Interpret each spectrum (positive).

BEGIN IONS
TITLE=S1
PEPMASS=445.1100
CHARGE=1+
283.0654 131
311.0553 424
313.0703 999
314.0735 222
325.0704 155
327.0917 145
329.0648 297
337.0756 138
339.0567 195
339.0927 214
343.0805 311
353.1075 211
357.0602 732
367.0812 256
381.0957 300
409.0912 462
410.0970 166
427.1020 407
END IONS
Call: The ion is best explained as C15H17F3N8O3P+. Elutes at 3.2 min.
Annotated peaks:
337.0756 C15H7F2N8+

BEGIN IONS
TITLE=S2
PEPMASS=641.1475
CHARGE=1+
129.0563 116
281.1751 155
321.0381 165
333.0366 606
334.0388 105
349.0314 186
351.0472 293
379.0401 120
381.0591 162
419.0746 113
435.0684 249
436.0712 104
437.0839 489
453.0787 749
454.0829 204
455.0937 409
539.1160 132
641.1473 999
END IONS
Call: Ion C29H30NaO15+, likely [M+Na]+ of C29H30O15; structure open. Confidence 0.96. Elutes at 3.2 min.
Annotated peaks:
641.1473 C29H30NaO15+ precursor
539.1160 C25H24NaO12+
453.0787 C21H18NaO10+
437.0839 C21H18NaO9+
435.0684 C21H16NaO9+
419.0746 C21H16NaO8+
381.0591 C18H14NaO8+
351.0472 C17H12NaO7+
349.0314 C17H10NaO7+
333.0366 C17H10NaO6+
321.0381 C16H10NaO6+

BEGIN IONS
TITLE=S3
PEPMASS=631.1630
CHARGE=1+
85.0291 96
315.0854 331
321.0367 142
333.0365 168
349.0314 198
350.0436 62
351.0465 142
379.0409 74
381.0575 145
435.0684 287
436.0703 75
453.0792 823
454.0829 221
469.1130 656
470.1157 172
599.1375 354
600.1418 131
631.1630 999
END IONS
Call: Ion C28H32NaO15+, likely [M+Na]+ of C28H32O15; structure open. Confidence 0.99. Elutes at 3.2 min.
Annotated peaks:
631.1630 C28H32NaO15+ precursor
599.1375 C27H28NaO14+ (loss of CH4O)
453.0792 C21H18NaO10+
435.0684 C21H16NaO9+
381.0575 C18H14NaO8+
349.0314 C17H10NaO7+
333.0365 C17H10NaO6+
321.0367 C16H10NaO6+
315.0854 C15H16NaO6+
85.0291 C4H5O2+

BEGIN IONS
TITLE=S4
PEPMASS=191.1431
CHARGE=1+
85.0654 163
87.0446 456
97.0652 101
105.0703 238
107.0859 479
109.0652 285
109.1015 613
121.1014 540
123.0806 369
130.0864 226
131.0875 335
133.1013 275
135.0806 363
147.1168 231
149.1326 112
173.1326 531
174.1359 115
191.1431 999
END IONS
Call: The ion is C13H19O+. Confidence 1.00. Elutes at 3.2 min.
Chance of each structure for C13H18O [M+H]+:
4-(2,6,6-trimethylcyclohex-2-en-1-ylidene)but-3-en-2-one, CC(=O)C=C=C1C(C)=CCCC1(C)C 32%
4-[(E)-but-2-enylidene]-3,5,5-trimethylcyclohex-2-en-1-one, CC=CC=C1C(C)=CC(=O)CC1(C)C 7%
something else 61%
Annotated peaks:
191.1431 C13H19O+ precursor
173.1326 C13H17+ (loss of H2O)
149.1326 C11H17+ (loss of C2H2O)
147.1168 C11H15+ (loss of C2H4O)
135.0806 C9H11O+ (loss of C4H8)
133.1013 C10H13+ (loss of C3H6O)
123.0806 C8H11O+ (loss of C5H8)
121.1014 C9H13+ (loss of C4H6O)
109.1015 C8H13+ (loss of C5H6O)
109.0652 C7H9O+ (loss of C6H10)
107.0859 C8H11+ (loss of C5H8O)
105.0703 C8H9+ (loss of C5H10O)
97.0652 C6H9O+ (loss of C7H10)
85.0654 C5H9O+

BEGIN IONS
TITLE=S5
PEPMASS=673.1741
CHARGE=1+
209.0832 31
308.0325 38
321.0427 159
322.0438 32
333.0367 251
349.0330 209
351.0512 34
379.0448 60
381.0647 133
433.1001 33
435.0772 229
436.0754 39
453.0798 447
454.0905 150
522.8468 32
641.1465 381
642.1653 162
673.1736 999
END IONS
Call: Ion C30H34NaO16+, likely [M+Na]+ of C30H34O16; structure open. Confidence 0.97. Elutes at 3.4 min.
Annotated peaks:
673.1736 C30H34NaO16+ precursor
641.1465 C29H30NaO15+ (loss of CH4O)
454.0905 C23H18O10+•
453.0798 C21H18NaO10+
433.1001 C17H21O13+
381.0647 C11H18NaO13+
351.0512 C19H11O7+
349.0330 C17H10NaO7+
333.0367 C17H10NaO6+
321.0427 C9H14NaO11+

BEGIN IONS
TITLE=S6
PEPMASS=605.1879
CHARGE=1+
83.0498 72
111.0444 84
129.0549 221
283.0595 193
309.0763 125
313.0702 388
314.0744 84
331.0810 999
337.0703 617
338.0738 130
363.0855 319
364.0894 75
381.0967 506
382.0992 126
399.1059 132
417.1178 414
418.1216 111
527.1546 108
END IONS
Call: Ion C29H33O14+, likely [M+H]+ of C29H32O14; structure open. Confidence 0.97. Elutes at 3.5 min.
Annotated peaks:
527.1546 C27H27O11+ (loss of C2H6O3)
417.1178 C21H21O9+
381.0967 C21H17O7+
337.0703 C19H13O6+
331.0810 C17H15O7+
313.0702 C17H13O6+
309.0763 C18H13O5+
129.0549 C6H9O3+
111.0444 C6H7O2+
83.0498 C5H7O+

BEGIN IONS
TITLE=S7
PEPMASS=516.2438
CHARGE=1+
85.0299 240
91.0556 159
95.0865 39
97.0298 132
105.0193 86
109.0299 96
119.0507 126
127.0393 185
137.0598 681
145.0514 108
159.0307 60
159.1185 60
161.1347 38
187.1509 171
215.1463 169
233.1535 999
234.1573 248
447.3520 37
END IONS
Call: Ion C24H38NO11+, likely [M+NH4]+ of C24H34O11; structure open. Confidence 0.95. Elutes at 3.6 min.
Annotated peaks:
233.1535 C15H21O2+
137.0598 C8H9O2+
127.0393 C6H7O3+
105.0193 C3H5O4+

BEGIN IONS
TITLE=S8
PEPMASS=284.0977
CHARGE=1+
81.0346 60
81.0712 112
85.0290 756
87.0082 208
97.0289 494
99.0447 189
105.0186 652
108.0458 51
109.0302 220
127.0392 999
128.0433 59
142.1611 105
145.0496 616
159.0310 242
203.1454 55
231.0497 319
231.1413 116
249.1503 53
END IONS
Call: Ion C9H18NO9+, likely [M+NH4]+ of C9H14O9; structure open. Confidence 0.94. Elutes at 3.6 min.
Chance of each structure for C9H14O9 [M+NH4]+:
O=C(O)CC(=O)OCC1OC(O)C(O)C(O)C1O 38%
something else 62%
Annotated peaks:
231.0497 C9H11O7+ (loss of 2 H2O + NH3)
145.0496 C6H9O4+
127.0392 C6H7O3+
105.0186 C3H5O4+
99.0447 C5H7O2+
97.0289 C5H5O2+
87.0082 C3H3O3+
85.0290 C4H5O2+
81.0346 C5H5O+

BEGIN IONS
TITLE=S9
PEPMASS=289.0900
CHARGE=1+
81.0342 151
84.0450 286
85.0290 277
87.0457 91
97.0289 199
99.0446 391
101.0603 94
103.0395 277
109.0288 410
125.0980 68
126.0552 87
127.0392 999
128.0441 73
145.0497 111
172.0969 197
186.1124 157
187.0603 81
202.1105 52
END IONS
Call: The ion is C12H17O8+. Confidence 1.00. Elutes at 3.7 min.
Annotated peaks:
187.0603 C8H11O5+
145.0497 C6H9O4+
127.0392 C6H7O3+
109.0288 C6H5O2+
103.0395 C4H7O3+
101.0603 C5H9O2+
99.0446 C5H7O2+
97.0289 C5H5O2+
85.0290 C4H5O2+
81.0342 C5H5O+

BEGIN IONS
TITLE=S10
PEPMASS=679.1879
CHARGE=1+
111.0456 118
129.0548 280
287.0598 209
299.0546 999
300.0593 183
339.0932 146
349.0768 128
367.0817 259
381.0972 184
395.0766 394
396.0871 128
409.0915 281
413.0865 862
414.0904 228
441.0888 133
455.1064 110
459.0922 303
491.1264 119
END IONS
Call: Ion C31H35O17+, likely [M+H]+ of C31H34O17; structure open. Confidence 0.96. Elutes at 3.7 min.
Annotated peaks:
491.1264 C16H27O17+
459.0922 C22H19O11+
441.0888 C15H21O15+
413.0865 C21H17O9+
409.0915 C22H17O8+
395.0766 C21H15O8+
381.0972 C21H17O7+
367.0817 C20H15O7+
349.0768 C13H17O11+
339.0932 C12H19O11+
299.0546 C16H11O6+
129.0548 C6H9O3+

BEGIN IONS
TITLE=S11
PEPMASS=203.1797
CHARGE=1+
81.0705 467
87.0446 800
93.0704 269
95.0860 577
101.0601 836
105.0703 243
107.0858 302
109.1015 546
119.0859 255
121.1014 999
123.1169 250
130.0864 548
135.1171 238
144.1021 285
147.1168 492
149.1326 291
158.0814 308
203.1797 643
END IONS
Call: The ion is C15H23+. Confidence 0.99. Elutes at 4.1 min.
Annotated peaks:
203.1797 C15H23+ precursor
149.1326 C11H17+ (loss of C4H6)
147.1168 C11H15+ (loss of C4H8)
135.1171 C10H15+ (loss of C5H8)
123.1169 C9H15+ (loss of C6H8)
121.1014 C9H13+ (loss of C6H10)
119.0859 C9H11+ (loss of C6H12)
109.1015 C8H13+ (loss of C7H10)
107.0858 C8H11+ (loss of C7H12)
105.0703 C8H9+ (loss of C7H14)
95.0860 C7H11+
93.0704 C7H9+
81.0705 C6H9+

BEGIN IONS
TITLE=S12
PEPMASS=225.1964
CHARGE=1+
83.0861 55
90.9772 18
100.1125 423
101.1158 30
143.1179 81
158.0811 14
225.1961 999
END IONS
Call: C13H24N2O, seen as [M+H]+; assigned to Dicyclohexylurea, O=C(NC1CCCCC1)NC1CCCCC1. Confidence 0.97. Elutes at 4.2 min.
Chance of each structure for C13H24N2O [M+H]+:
Dicyclohexylurea, O=C(NC1CCCCC1)NC1CCCCC1 97%
something else 3%
Annotated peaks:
225.1961 C13H25N2O+ precursor
143.1179 C7H15N2O+ (loss of C6H10)
100.1125 C6H14N+
83.0861 C6H11+

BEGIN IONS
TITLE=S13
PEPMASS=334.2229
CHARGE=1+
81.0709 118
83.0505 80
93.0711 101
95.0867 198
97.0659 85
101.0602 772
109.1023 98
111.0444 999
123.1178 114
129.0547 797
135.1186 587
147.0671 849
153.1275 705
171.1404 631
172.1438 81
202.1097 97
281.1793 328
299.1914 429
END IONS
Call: The ion is C16H32NO6+. Another ion of the same compound would help confirm this. Confidence 0.93. Elutes at 4.3 min.
Annotated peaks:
153.1275 C10H17O+
129.0547 C6H9O3+
123.1178 C9H15+
111.0444 C6H7O2+
109.1023 C8H13+
101.0602 C5H9O2+
97.0659 C6H9O+
95.0867 C7H11+
81.0709 C6H9+

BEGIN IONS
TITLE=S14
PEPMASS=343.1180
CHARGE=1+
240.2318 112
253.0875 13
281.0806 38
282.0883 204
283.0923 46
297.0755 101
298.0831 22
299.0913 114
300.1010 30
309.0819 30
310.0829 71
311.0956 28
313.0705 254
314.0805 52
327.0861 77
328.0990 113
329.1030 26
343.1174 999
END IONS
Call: [M+H]+ of C19H18O6: Scutellarein tetramethyl ether, COc1ccc(-c2cc(=O)c3c(OC)c(OC)c(OC)cc3o2)cc1, or an isomer much like it. Likely class: Flavonoids. Confidence 0.97. Elutes at 4.4 min.
Chance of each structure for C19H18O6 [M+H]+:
Scutellarein tetramethyl ether, COc1ccc(-c2cc(=O)c3c(OC)c(OC)c(OC)cc3o2)cc1 39%
2-(4-hydroxy-3-methylphenyl)-5,6,7-trimethoxychromen-4-one, COc1cc2oc(-c3ccc(O)c(C)c3)cc(=O)c2c(OC)c1OC 3%
something else 58%
Annotated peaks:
343.1174 C19H19O6+ precursor
327.0861 C18H15O6+ (loss of CH4)
314.0805 C17H14O6+•
313.0705 C17H13O6+ (loss of C2H6)
300.1010 C17H16O5+•
299.0913 C17H15O5+ (loss of C2H4O)
297.0755 C17H13O5+ (loss of C2H6O)
282.0883 C17H14O4+•
281.0806 C17H13O4+ (loss of C2H6O2)
253.0875 C16H13O3+ (loss of C3H6O3)

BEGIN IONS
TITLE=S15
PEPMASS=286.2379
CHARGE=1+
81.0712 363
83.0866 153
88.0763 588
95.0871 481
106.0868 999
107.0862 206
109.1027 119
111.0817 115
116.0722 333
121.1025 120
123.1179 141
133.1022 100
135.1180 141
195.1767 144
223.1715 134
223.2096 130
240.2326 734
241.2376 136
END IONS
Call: The ion is C16H32NO3+. Confidence 0.99. Elutes at 4.6 min.
Annotated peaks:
240.2326 C15H30NO+ (loss of CH2O2)
135.1180 C10H15+
133.1022 C10H13+
123.1179 C9H15+
121.1025 C9H13+
111.0817 C7H11O+
107.0862 C8H11+
106.0868 C4H12NO2+
88.0763 C4H10NO+
83.0866 C6H11+

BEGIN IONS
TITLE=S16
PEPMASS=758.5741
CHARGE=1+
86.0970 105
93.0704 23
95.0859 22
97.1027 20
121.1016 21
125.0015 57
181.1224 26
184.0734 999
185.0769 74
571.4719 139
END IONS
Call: Lipid PC 34:2 (C42H80NO8P, [M+H]+); chains and positions are not fixed. Confidence 0.96. Elutes at 5.0 min.
Annotated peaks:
184.0734 C5H15NO4P+
86.0970 C5H12N+

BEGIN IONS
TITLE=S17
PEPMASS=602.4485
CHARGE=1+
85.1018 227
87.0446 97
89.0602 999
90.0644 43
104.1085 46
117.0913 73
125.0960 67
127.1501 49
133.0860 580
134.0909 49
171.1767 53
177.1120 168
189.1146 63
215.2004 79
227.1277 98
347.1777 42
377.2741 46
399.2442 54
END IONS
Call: Ion C29H64NO11+, likely [M+NH4]+ of C29H60O11; structure open. Confidence 0.99. Elutes at 5.1 min.
Chance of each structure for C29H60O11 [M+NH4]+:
CCCCCCCCCOCCOCCOCCOCCOCCOCCOCCOCCOCCOCCO 49%
something else 51%
Annotated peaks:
227.1277 C12H19O4+
215.2004 C13H27O2+
177.1120 C8H17O4+
133.0860 C6H13O3+
125.0960 C8H13O+
117.0913 C6H13O2+
89.0602 C4H9O2+
87.0446 C4H7O2+
85.1018 C6H13+

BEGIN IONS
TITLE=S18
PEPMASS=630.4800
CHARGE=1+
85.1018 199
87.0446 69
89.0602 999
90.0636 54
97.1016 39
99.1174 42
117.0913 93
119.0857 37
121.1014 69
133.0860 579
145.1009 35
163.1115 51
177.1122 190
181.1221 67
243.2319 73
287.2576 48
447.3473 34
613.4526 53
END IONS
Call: Best ion formula, uncertain: C31H68NO11+. Confidence 0.78. Elutes at 5.4 min.
Chance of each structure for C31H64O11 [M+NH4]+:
CCCCCCCCCCCOCCOCCOCCOCCOCCOCCOCCOCCOCCOCCO 30%
CCCCCCCCCCOCC(C)OCCOCCOCCOCCOCCOCCOCCOCCOCCO (in silico) 4%
something else 66%
Annotated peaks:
613.4526 C31H65O11+ (loss of NH3)
287.2576 C17H35O3+
243.2319 C15H31O2+
181.1221 C11H17O2+
177.1122 C8H17O4+
163.1115 C11H15O+
133.0860 C6H13O3+
121.1014 C9H13+
117.0913 C6H13O2+
99.1174 C7H15+
89.0602 C4H9O2+
87.0446 C4H7O2+
85.1018 C6H13+

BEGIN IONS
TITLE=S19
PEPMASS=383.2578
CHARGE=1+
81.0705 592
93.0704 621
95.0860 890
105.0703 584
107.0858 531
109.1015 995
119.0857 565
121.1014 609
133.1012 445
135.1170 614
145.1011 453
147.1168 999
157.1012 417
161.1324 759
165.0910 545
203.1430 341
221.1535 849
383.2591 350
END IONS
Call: The ion is C25H35O3+. Confidence 1.00. Elutes at 5.4 min.
Annotated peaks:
383.2591 C25H35O3+ precursor
221.1535 C14H21O2+
203.1430 C14H19O+
165.0910 C10H13O2+
161.1324 C12H17+
157.1012 C12H13+
147.1168 C11H15+
145.1011 C11H13+
135.1170 C10H15+
133.1012 C10H13+
121.1014 C9H13+
119.0857 C9H11+
109.1015 C8H13+
107.0858 C8H11+
105.0703 C8H9+
95.0860 C7H11+
93.0704 C7H9+
81.0705 C6H9+

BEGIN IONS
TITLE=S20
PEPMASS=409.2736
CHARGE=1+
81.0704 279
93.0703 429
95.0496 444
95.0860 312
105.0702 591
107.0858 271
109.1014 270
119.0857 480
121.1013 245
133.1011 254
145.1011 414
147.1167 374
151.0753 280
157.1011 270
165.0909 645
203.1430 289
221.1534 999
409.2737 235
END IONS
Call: The ion is C27H37O3+. Likely class: Prenol lipids. Confidence 0.99. Elutes at 5.5 min.
Annotated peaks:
409.2737 C27H37O3+ precursor
221.1534 C14H21O2+
203.1430 C14H19O+
165.0909 C10H13O2+
157.1011 C12H13+
151.0753 C9H11O2+
147.1167 C11H15+
145.1011 C11H13+
133.1011 C10H13+
121.1013 C9H13+
119.0857 C9H11+
109.1014 C8H13+
107.0858 C8H11+
105.0702 C8H9+
95.0860 C7H11+
95.0496 C6H7O+
93.0703 C7H9+
81.0704 C6H9+

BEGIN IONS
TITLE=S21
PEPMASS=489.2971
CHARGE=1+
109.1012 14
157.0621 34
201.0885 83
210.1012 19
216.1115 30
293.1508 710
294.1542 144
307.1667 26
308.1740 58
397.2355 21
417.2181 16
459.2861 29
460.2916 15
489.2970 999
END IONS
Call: Ion C30H42NaO4+, likely [M+Na]+ of C30H42O4; structure open. Confidence 0.95. Elutes at 5.5 min.
Annotated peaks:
489.2970 C30H42NaO4+ precursor
459.2861 C29H40NaO3+ (loss of CH2O)
293.1508 C18H22NaO2+
201.0885 C11H14NaO2+
157.0621 C9H10NaO+

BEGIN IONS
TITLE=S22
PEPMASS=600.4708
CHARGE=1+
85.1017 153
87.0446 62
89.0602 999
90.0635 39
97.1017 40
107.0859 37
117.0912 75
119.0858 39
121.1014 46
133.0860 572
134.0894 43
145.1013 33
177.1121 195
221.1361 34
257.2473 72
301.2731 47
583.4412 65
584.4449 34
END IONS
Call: Formula C30H62O10, ion [M+NH4]+. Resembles Polidocanol (CCCCCCCCCCCCOCCOCCOCCOCCOCCOCCOCCOCCOCCO) but not peak for peak; possibly an isomer. The spectrum does not place double bonds or branches. Elutes at 5.5 min.
Annotated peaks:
583.4412 C30H63O10+ (loss of NH3)
301.2731 C18H37O3+
257.2473 C16H33O2+
177.1121 C8H17O4+
133.0860 C6H13O3+
117.0912 C6H13O2+
97.1017 C7H13+
89.0602 C4H9O2+
87.0446 C4H7O2+
85.1017 C6H13+

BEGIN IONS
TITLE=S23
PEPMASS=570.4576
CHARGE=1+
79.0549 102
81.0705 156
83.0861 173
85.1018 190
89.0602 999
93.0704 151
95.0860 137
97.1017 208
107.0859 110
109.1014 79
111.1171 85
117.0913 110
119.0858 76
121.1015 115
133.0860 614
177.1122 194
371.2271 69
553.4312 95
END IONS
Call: Ion C29H64NO9+, likely [M+NH4]+ of C29H60O9; structure open. Likely class: Organooxygen compounds. Confidence 0.99. Elutes at 5.7 min.
Chance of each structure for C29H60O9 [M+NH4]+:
CCCCCCCCCCCCCOCCOCCOCCOCCOCCOCCOCCOCCO 43%
CC(C)CCCCCCCCCCOCCOCCOCCOCCOCCOCCOCCOCCO 13%
something else 44%
Annotated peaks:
553.4312 C29H61O9+ (loss of NH3)
371.2271 C16H35O9+
177.1122 C8H17O4+
133.0860 C6H13O3+
121.1015 C9H13+
119.0858 C9H11+
117.0913 C6H13O2+
111.1171 C8H15+
109.1014 C8H13+
107.0859 C8H11+
97.1017 C7H13+
95.0860 C7H11+
93.0704 C7H9+
89.0602 C4H9O2+
85.1018 C6H13+
83.0861 C6H11+
81.0705 C6H9+
79.0549 C6H7+

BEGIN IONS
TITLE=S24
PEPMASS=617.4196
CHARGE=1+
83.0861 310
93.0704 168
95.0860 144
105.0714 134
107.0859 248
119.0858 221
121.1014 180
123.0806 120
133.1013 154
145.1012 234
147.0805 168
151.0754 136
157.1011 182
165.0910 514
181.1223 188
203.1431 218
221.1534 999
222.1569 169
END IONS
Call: Ion C40H57O5+, likely [M+H]+ of C40H56O5; structure open. Likely class: Prenol lipids. Confidence 0.88. Elutes at 5.7 min.
Annotated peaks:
221.1534 C14H21O2+
203.1431 C14H19O+
181.1223 C11H17O2+
165.0910 C10H13O2+
157.1011 C12H13+
151.0754 C9H11O2+
147.0805 C10H11O+
145.1012 C11H13+
133.1013 C10H13+
123.0806 C8H11O+
121.1014 C9H13+
119.0858 C9H11+
107.0859 C8H11+
95.0860 C7H11+
93.0704 C7H9+
83.0861 C6H11+

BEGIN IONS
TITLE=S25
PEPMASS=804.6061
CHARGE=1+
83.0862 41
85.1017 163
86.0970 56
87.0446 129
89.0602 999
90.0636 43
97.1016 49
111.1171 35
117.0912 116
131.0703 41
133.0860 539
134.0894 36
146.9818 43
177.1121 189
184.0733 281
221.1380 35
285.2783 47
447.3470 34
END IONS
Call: Ion C40H86NO14+, likely [M+NH4]+ of C40H82O14; structure open. Likely class: Organooxygen compounds. Confidence 0.91. Elutes at 5.7 min.
Chance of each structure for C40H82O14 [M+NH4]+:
CCCCCCCCCCCCCCOCCOCCOCCOCCOCCOCCOCCOCCOCCOCCOCCOCCOCCO 49%
something else 51%
Annotated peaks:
285.2783 C18H37O2+
184.0733 C9H12O4+•
177.1121 C8H17O4+
133.0860 C6H13O3+
131.0703 C6H11O3+
117.0912 C6H13O2+
97.1016 C7H13+
89.0602 C4H9O2+
87.0446 C4H7O2+
85.1017 C6H13+
83.0862 C6H11+

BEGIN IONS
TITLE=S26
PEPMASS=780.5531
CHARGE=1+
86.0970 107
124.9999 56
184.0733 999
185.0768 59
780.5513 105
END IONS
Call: Level 3: PC 36:5 | C44H78NO8P | [M+H]+. Elutes at 5.8 min.
Annotated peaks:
780.5513 C44H79NO8P+ precursor
184.0733 C5H15NO4P+
124.9999 C2H6O4P+
86.0970 C5H12N+

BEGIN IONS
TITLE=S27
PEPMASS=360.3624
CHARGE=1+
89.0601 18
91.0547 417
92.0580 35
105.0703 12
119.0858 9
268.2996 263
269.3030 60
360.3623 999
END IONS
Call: The ion is C25H46N+. Confidence 1.00. Elutes at 6.0 min.
Annotated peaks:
360.3623 C25H46N+ precursor
268.2996 C18H38N+ (loss of C7H8)
91.0547 C7H7+

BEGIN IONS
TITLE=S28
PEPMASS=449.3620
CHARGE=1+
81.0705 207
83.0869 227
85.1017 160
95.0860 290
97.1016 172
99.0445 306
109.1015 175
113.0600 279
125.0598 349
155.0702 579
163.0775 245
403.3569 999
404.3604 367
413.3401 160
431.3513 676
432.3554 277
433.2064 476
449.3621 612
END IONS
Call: The ion is C28H49O4+. Confidence 0.94. Elutes at 6.1 min.
Annotated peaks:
449.3621 C28H49O4+ precursor
431.3513 C28H47O3+ (loss of H2O)
403.3569 C27H47O2+ (loss of CH2O2)
155.0702 C8H11O3+
125.0598 C7H9O2+
113.0600 C6H9O2+
109.1015 C8H13+
99.0445 C5H7O2+
97.1016 C7H13+
95.0860 C7H11+
85.1017 C6H13+
81.0705 C6H9+

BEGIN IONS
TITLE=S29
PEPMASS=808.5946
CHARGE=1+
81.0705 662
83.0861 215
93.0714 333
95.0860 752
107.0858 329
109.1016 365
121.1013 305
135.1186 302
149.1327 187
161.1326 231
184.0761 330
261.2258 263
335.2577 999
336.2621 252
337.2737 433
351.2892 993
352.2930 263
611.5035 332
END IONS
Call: Precursor ion composition C46H82NO10+; no structure assigned. Elutes at 6.7 min.
Annotated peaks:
611.5035 C40H67O4+
351.2892 C22H39O3+
337.2737 C21H37O3+
335.2577 C21H35O3+
184.0761 C12H10NO+
161.1326 C12H17+
149.1327 C11H17+
121.1013 C9H13+
109.1016 C8H13+
107.0858 C8H11+
95.0860 C7H11+
83.0861 C6H11+
81.0705 C6H9+

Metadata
Organism or sample type: Zea mays
Acquired on: Q-Exactive
Run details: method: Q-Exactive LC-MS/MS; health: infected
Data set: 3D-Maize I
MassIVE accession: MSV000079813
